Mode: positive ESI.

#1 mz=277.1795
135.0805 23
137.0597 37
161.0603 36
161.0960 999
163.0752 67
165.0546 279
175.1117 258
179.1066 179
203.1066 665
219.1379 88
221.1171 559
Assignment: Ion formula C17H25O3+; adduct and structure open. Confidence 1.00. Eluted at 621 s.
Candidates for C17H24O3 [M+H]+, with the chance of each: CC(C)(C)C1=CC(=CC(=O)CO)C=C(C(C)(C)C)C1=O 0.10; not listed 0.90
Annotated peaks: 221.1171 = C13H17O3+ (loss of C4H8); 219.1379 = C14H19O2+ (loss of C3H6O); 203.1066 = C13H15O2+ (loss of C4H10O); 179.1066 = C11H15O2+ (loss of C6H10O); 175.1117 = C12H15O+; 165.0546 = C9H9O3+; 163.0752 = C10H11O2+; 161.0960 = C11H13O+

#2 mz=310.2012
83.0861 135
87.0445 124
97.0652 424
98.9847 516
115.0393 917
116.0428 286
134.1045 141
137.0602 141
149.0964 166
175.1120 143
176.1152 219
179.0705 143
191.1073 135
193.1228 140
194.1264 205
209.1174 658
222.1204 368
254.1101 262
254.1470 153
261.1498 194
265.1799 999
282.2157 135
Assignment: Ion formula C17H28NO4+; adduct and structure open. Confidence 1.00. Eluted at 613 s.
Annotated peaks: 265.1799 = C16H25O3+ (loss of CH3NO); 261.1498 = C16H21O3+ (loss of CH7NO); 209.1174 = C12H17O3+; 193.1228 = C12H17O2+; 191.1073 = C12H15O2+; 179.0705 = C10H11O3+; 175.1120 = C12H15O+; 149.0964 = C10H13O+; 137.0602 = C8H9O2+; 115.0393 = C5H7O3+; 97.0652 = C6H9O+; 87.0445 = C4H7O2+; 83.0861 = C6H11+

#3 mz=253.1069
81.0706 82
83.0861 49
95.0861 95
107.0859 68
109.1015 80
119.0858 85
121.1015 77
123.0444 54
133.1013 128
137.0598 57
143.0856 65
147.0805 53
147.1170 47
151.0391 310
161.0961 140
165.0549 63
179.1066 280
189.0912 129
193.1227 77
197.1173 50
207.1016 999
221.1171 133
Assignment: C13H17O5+; most likely C13H16O5 as [M+H]+. No structure assigned. Confidence 0.97. Eluted at 617 s.
Annotated peaks: 207.1016 = C12H15O3+ (loss of CH2O2); 197.1173 = C11H17O3+ (loss of C2O2); 189.0912 = C12H13O2+ (loss of CH2O2 + H2O); 179.1066 = C11H15O2+ (loss of C2H2O3); 165.0549 = C9H9O3+ (loss of C4H8O2); 161.0961 = C11H13O+ (loss of C2H4O4); 151.0391 = C8H7O3+; 147.1170 = C11H15+; 147.0805 = C10H11O+; 143.0856 = C11H11+; 137.0598 = C8H9O2+; 133.1013 = C10H13+; 123.0444 = C7H7O2+; 121.1015 = C9H13+; 119.0858 = C9H11+; 109.1015 = C8H13+; 107.0859 = C8H11+; 95.0861 = C7H11+; 83.0861 = C6H11+; 81.0706 = C6H9+

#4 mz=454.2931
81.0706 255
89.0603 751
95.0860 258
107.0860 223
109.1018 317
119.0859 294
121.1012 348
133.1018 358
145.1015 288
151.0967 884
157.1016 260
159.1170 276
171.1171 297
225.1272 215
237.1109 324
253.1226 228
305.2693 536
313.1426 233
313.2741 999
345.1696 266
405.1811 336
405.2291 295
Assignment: Fragments are those of a lysophosphatidylethanolamine. Mass fits LPE 16:0, C21H44NO7P, as [M+H]+. The spectrum gives chain length, not branching or attachment site. Eluted at 613 s.
Annotated peaks: 313.2741 = C19H37O3+; 313.1426 = C12H26O7P+; 305.2693 = C17H37O4+; 171.1171 = C13H15+; 159.1170 = C12H15+; 157.1016 = C12H13+; 151.0967 = C6H15O4+; 145.1015 = C11H13+; 133.1018 = C10H13+; 121.1012 = C9H13+; 119.0859 = C9H11+; 109.1018 = C8H13+; 107.0860 = C8H11+; 95.0860 = C7H11+; 89.0603 = C4H9O2+; 81.0706 = C6H9+

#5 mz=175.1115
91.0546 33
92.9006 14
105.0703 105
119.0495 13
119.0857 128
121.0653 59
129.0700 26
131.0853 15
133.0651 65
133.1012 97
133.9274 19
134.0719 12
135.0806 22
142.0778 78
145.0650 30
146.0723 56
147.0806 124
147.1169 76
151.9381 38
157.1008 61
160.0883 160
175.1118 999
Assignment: Ion formula C12H15O+; adduct and structure open. Confidence 1.00. Eluted at 622 s.
Annotated peaks: 175.1118 = C12H15O+ precursor; 160.0883 = C11H12O+•; 157.1008 = C12H13+ (loss of H2O); 147.1169 = C11H15+ (loss of CO); 147.0806 = C10H11O+ (loss of C2H4); 146.0723 = C10H10O+•; 145.0650 = C10H9O+ (loss of C2H6); 142.0778 = C11H10+•; 135.0806 = C9H11O+ (loss of C3H4); 133.1012 = C10H13+ (loss of C2H2O); 133.0651 = C9H9O+ (loss of C3H6); 131.0853 = C10H11+ (loss of C2H4O); 129.0700 = C10H9+ (loss of C2H6O); 121.0653 = C8H9O+ (loss of C4H6); 119.0857 = C9H11+ (loss of C3H4O); 119.0495 = C8H7O+ (loss of C4H8); 105.0703 = C8H9+ (loss of C4H6O); 91.0546 = C7H7+ (loss of C5H8O)

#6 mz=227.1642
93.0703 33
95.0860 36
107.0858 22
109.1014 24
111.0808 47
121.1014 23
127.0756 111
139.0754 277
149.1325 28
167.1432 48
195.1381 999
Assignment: C13H23O3+; most likely C13H22O3 as [M+H]+. No structure assigned. Confidence 0.97. Eluted at 613 s.
Candidates for C13H22O3 [M+H]+, with the chance of each: Methyl dihydrojasmonate, CCCCCC1C(=O)CCC1CC(=O)OC 0.40; methyl 2-hexyl-3-oxocyclopentane-1-carboxylate, CCCCCCC1C(=O)CCC1C(=O)OC 0.05; not listed 0.55
Annotated peaks: 195.1381 = C12H19O2+ (loss of CH4O); 167.1432 = C11H19O+ (loss of C2H4O2); 139.0754 = C8H11O2+ (loss of C5H12O); 127.0756 = C7H11O2+; 111.0808 = C7H11O+

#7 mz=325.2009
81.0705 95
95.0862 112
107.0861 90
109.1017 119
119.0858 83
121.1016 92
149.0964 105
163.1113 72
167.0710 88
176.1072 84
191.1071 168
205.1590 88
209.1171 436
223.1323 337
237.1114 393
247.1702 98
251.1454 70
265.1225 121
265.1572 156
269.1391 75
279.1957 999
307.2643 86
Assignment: C18H29O5+; most likely C18H28O5 as [M+H]+. No structure assigned. Confidence 0.91. Eluted at 626 s.
Annotated peaks: 279.1957 = C17H27O3+ (loss of CH2O2); 269.1391 = C14H21O5+ (loss of C4H8); 247.1702 = C16H23O2+ (loss of C2H6O3); 209.1171 = C12H17O3+; 205.1590 = C14H21O+; 191.1071 = C12H15O2+; 167.0710 = C9H11O3+; 149.0964 = C10H13O+; 121.1016 = C9H13+; 119.0858 = C9H11+; 109.1017 = C8H13+; 107.0861 = C8H11+; 95.0862 = C7H11+; 81.0705 = C6H9+

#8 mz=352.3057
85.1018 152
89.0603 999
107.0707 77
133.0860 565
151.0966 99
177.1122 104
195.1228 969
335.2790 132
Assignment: C18H42NO5+; most likely C18H38O5 as [M+NH4]+. No structure assigned. Likely class: Organooxygen compounds. Confidence 0.98. Eluted at 619 s.
Candidates for C18H38O5 [M+NH4]+, with the chance of each: 2-[2-[2-(2-decoxyethoxy)ethoxy]ethoxy]ethanol, CCCCCCCCCCOCCOCCOCCOCCO 0.37; 2-[2-[2-[2-(8-methylnonoxy)ethoxy]ethoxy]ethoxy]ethanol, CC(C)CCCCCCCOCCOCCOCCOCCO 0.05; not listed 0.58
Annotated peaks: 195.1228 = C8H19O5+; 151.0966 = C6H15O4+; 107.0707 = C4H11O3+; 85.1018 = C6H13+

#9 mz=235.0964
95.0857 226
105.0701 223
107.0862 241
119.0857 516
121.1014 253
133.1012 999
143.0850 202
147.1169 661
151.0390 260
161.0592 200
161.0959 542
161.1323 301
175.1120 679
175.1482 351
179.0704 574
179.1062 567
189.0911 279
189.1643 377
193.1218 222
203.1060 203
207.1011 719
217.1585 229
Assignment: Ion formula C13H15O4+; adduct and structure open. Confidence 1.00. Eluted at 615 s.
Annotated peaks: 189.0911 = C12H13O2+ (loss of CH2O2); 179.0704 = C10H11O3+ (loss of C3H4O); 161.0959 = C11H13O+ (loss of C2H2O3); 151.0390 = C8H7O3+ (loss of C5H8O); 147.1169 = C11H15+ (loss of C2O4); 133.1012 = C10H13+; 121.1014 = C9H13+; 119.0857 = C9H11+; 107.0862 = C8H11+; 105.0701 = C8H9+; 95.0857 = C7H11+

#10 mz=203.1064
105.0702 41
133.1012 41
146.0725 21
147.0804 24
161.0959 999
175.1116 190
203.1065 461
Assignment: Ion formula C13H15O2+; adduct and structure open. Confidence 1.00. Eluted at 620 s.
Annotated peaks: 203.1065 = C13H15O2+ precursor; 175.1116 = C12H15O+ (loss of CO); 161.0959 = C11H13O+ (loss of C2H2O); 133.1012 = C10H13+ (loss of C3H2O2); 105.0702 = C8H9+ (loss of C5H6O2)

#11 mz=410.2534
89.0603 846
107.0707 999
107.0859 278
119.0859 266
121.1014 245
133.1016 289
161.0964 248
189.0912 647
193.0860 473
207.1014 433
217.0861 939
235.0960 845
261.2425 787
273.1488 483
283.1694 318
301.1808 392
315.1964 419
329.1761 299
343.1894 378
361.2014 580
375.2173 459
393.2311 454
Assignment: C22H36NO6+; most likely C22H32O6 as [M+NH4]+. No structure assigned. Confidence 0.97. Eluted at 614 s.
Candidates for C22H32O6 [M+NH4]+, with the chance of each: Nigakilactone B, COC1=CC(C)C2CC3OC(=O)CC4C(C)C(OC)C(O)C(C2(C)C1=O)C34C 0.16; COC(=O)CC1(C)C(C(C)(C)C(=O)OC)CCC23CC(C)=CC2OC(=O)CC13 0.05; COC1=CC(C)C2CC3OC(O)CC4C(C)C5OCOC5C(C2(C)C1=O)C34C 0.03; not listed 0.76
Annotated peaks: 375.2173 = C22H31O5+ (loss of H2O + NH3); 361.2014 = C21H29O5+ (loss of CH7NO); 329.1761 = C20H25O4+ (loss of C2H11NO2); 315.1964 = C20H27O3+ (loss of C2H9NO3); 301.1808 = C19H25O3+; 283.1694 = C19H23O2+; 217.0861 = C13H13O3+; 207.1014 = C12H15O3+; 193.0860 = C11H13O3+; 189.0912 = C12H13O2+; 161.0964 = C11H13O+; 133.1016 = C10H13+; 121.1014 = C9H13+; 119.0859 = C9H11+; 107.0859 = C8H11+; 107.0707 = C4H11O3+

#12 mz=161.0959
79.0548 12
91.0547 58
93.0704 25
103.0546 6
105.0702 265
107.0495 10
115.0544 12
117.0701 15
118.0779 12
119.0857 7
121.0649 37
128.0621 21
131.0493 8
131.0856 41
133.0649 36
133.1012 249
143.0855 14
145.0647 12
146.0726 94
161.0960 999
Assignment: Ion formula C11H13O+; adduct and structure open. Confidence 1.00. Eluted at 620 s.
Candidates, with the chance of each: 2,8-dimethyl-3,4-dihydro-2H-chromen-4-ol, Cc1cccc2c1OC(C)CC2O as [M+H-H2O]+ 0.04; 2,6-dimethyl-2H-chromene, Cc1ccc2c(c1)C=CC(C)O2 as [M+H]+ 0.03; 2,7-dimethyl-2H-chromene, Cc1ccc2c(c1)OC(C)C=C2 as [M+H]+ 0.03; Cc1ccc2c(c1)C(O)C(C)CO2 as [M+H-H2O]+ (in silico) 0.03; not listed 0.87
Annotated peaks: 161.0960 = C11H13O+ precursor; 146.0726 = C10H10O+•; 145.0647 = C10H9O+ (loss of CH4); 143.0855 = C11H11+ (loss of H2O); 133.1012 = C10H13+ (loss of CO); 133.0649 = C9H9O+ (loss of C2H4); 131.0856 = C10H11+ (loss of CH2O); 121.0649 = C8H9O+ (loss of C3H4); 117.0701 = C9H9+ (loss of C2H4O); 115.0544 = C9H7+ (loss of C2H6O); 105.0702 = C8H9+ (loss of C3H4O); 93.0704 = C7H9+ (loss of C4H4O); 91.0547 = C7H7+ (loss of C4H6O); 79.0548 = C6H7+ (loss of C5H6O)

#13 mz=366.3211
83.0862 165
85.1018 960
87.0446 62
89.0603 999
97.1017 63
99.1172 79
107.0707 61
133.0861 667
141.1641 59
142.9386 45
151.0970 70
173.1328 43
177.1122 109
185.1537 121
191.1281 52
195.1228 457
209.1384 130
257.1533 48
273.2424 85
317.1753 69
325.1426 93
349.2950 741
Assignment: C19H44NO5+; most likely C19H40O5 as [M+NH4]+. No structure assigned. Confidence 0.95. Eluted at 622 s.
Annotated peaks: 349.2950 = C19H41O5+ (loss of NH3); 209.1384 = C9H21O5+; 195.1228 = C8H19O5+; 191.1281 = C9H19O4+; 185.1537 = C11H21O2+; 173.1328 = C13H17+; 151.0970 = C6H15O4+; 141.1641 = C10H21+; 107.0707 = C4H11O3+; 99.1172 = C7H15+; 97.1017 = C7H13+; 87.0446 = C4H7O2+; 85.1018 = C6H13+; 83.0862 = C6H11+

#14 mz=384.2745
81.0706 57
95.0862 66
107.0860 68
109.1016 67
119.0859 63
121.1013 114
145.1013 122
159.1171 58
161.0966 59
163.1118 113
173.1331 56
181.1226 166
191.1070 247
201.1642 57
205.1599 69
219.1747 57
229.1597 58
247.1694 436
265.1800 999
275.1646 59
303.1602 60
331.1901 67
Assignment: C21H38NO5+; most likely C21H34O5 as [M+NH4]+. No structure assigned. Confidence 0.96. Eluted at 624 s.
Annotated peaks: 265.1800 = C16H25O3+; 219.1747 = C15H23O+; 205.1599 = C14H21O+; 201.1642 = C15H21+; 191.1070 = C12H15O2+; 181.1226 = C11H17O2+; 173.1331 = C13H17+; 163.1118 = C11H15O+; 161.0966 = C11H13O+; 159.1171 = C12H15+; 145.1013 = C11H13+; 121.1013 = C9H13+; 119.0859 = C9H11+; 109.1016 = C8H13+; 107.0860 = C8H11+; 95.0862 = C7H11+; 81.0706 = C6H9+

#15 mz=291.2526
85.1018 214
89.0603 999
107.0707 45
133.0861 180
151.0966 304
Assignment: C16H35O4+; most likely C16H34O4 as [M+H]+. No structure assigned. Confidence 1.00. Eluted at 621 s.
Candidates for C16H34O4 [M+H]+, with the chance of each: 2-[2-(2-decoxyethoxy)ethoxy]ethanol, CCCCCCCCCCOCCOCCOCCO 0.30; 2-[2-[2-(8-methylnonoxy)ethoxy]ethoxy]ethanol, CC(C)CCCCCCCOCCOCCOCCO 0.16; 2-[2-[2-(7-methylnonoxy)ethoxy]ethoxy]ethanol, CCC(C)CCCCCCOCCOCCOCCO 0.06; 2-[2-[2-(3-methylnonoxy)ethoxy]ethoxy]ethanol, CCCCCCC(C)CCOCCOCCOCCO 0.06; not listed 0.42
Annotated peaks: 151.0966 = C6H15O4+; 107.0707 = C4H11O3+; 85.1018 = C6H13+

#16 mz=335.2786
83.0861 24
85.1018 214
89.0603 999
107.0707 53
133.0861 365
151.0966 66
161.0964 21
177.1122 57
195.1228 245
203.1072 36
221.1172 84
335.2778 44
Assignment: C18H39O5+; most likely C18H38O5 as [M+H]+. No structure assigned. Likely class: Organooxygen compounds. Confidence 0.98. Eluted at 621 s.
Candidates for C18H38O5 [M+H]+, with the chance of each: 2-[2-[2-(2-decoxyethoxy)ethoxy]ethoxy]ethanol, CCCCCCCCCCOCCOCCOCCOCCO 0.30; 2-[2-[2-[2-(3-methylnonoxy)ethoxy]ethoxy]ethoxy]ethanol, CCCCCCC(C)CCOCCOCCOCCOCCO 0.07; 2-[2-[2-[2-(8-methylnonoxy)ethoxy]ethoxy]ethoxy]ethanol, CC(C)CCCCCCCOCCOCCOCCOCCO 0.06; 2-[2-[2-[2-(7-methylnonoxy)ethoxy]ethoxy]ethoxy]ethanol, CCC(C)CCCCCCOCCOCCOCCOCCO 0.03; not listed 0.54
Annotated peaks: 335.2778 = C18H39O5+ precursor; 195.1228 = C8H19O5+; 151.0966 = C6H15O4+; 107.0707 = C4H11O3+; 85.1018 = C6H13+

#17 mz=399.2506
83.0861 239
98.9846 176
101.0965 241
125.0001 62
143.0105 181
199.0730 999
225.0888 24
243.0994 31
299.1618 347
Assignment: Best structure, with high confidence: Tri(butoxyethyl)phosphate, CCCCOCCOP(=O)(OCCOCCCC)OCCOCCCC (C18H39O7P, [M+H]+). Confidence 0.90. Eluted at 625 s.
Candidates for C18H39O7P [M+H]+, with the chance of each: Tri(butoxyethyl)phosphate, CCCCOCCOP(=O)(OCCOCCCC)OCCOCCCC 0.90; not listed 0.10
Annotated peaks: 199.0730 = C6H16O5P+; 143.0105 = C2H8O5P+; 125.0001 = C2H6O4P+; 101.0965 = C6H13O+ from *CCOCCCC; 98.9846 = H4O4P+; 83.0861 = C6H11+

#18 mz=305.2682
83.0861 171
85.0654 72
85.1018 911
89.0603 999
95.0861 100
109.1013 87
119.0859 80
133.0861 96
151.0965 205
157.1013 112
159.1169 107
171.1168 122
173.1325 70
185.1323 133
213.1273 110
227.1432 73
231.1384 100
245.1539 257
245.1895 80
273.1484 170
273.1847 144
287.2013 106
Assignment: C17H37O4+; most likely C17H36O4 as [M+H]+. No structure assigned. Likely class: Organooxygen compounds. Confidence 0.97. Eluted at 623 s.
Annotated peaks: 151.0965 = C6H15O4+; 119.0859 = C9H11+; 109.1013 = C8H13+; 95.0861 = C7H11+; 85.1018 = C6H13+; 85.0654 = C5H9O+; 83.0861 = C6H11+

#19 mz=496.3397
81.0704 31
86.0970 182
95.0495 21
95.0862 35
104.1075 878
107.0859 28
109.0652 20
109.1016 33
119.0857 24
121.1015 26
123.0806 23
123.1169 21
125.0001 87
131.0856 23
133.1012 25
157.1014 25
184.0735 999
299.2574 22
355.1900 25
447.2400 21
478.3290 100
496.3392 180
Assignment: LPC 16:0, C24H50NO7P, [M+H]+; lysophosphatidylcholine by its class-specific fragments. Eluted at 616 s.
Annotated peaks: 496.3392 = C24H51NO7P+ precursor; 184.0735 = C5H15NO4P+; 125.0001 = C2H6O4P+; 104.1075 = C5H14NO+; 86.0970 = C5H12N+

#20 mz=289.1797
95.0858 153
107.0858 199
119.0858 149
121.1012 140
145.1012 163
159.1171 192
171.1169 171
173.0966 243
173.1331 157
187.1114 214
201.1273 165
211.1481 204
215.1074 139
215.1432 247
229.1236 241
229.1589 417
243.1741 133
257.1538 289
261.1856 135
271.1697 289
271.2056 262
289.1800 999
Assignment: Ion formula C18H25O3+; adduct and structure open. Confidence 0.99. Eluted at 618 s.
Annotated peaks: 289.1800 = C18H25O3+ precursor; 271.1697 = C18H23O2+ (loss of H2O); 261.1856 = C17H25O2+ (loss of CO); 257.1538 = C17H21O2+ (loss of CH4O); 229.1589 = C16H21O+ (loss of C2H4O2); 229.1236 = C15H17O2+ (loss of C3H8O); 215.1432 = C15H19O+ (loss of C3H6O2); 215.1074 = C14H15O2+ (loss of C4H10O); 211.1481 = C16H19+ (loss of C2H6O3); 201.1273 = C14H17O+ (loss of C4H8O2); 173.1331 = C13H17+; 173.0966 = C12H13O+; 171.1169 = C13H15+; 159.1171 = C12H15+; 145.1012 = C11H13+; 121.1012 = C9H13+; 119.0858 = C9H11+; 107.0858 = C8H11+; 95.0858 = C7H11+

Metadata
Source given for the study: environmental samples
MS platform: Q Exactive
Preparation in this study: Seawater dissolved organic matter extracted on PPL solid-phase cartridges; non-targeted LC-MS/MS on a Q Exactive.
Extract: PPL solid-phase extraction
Material: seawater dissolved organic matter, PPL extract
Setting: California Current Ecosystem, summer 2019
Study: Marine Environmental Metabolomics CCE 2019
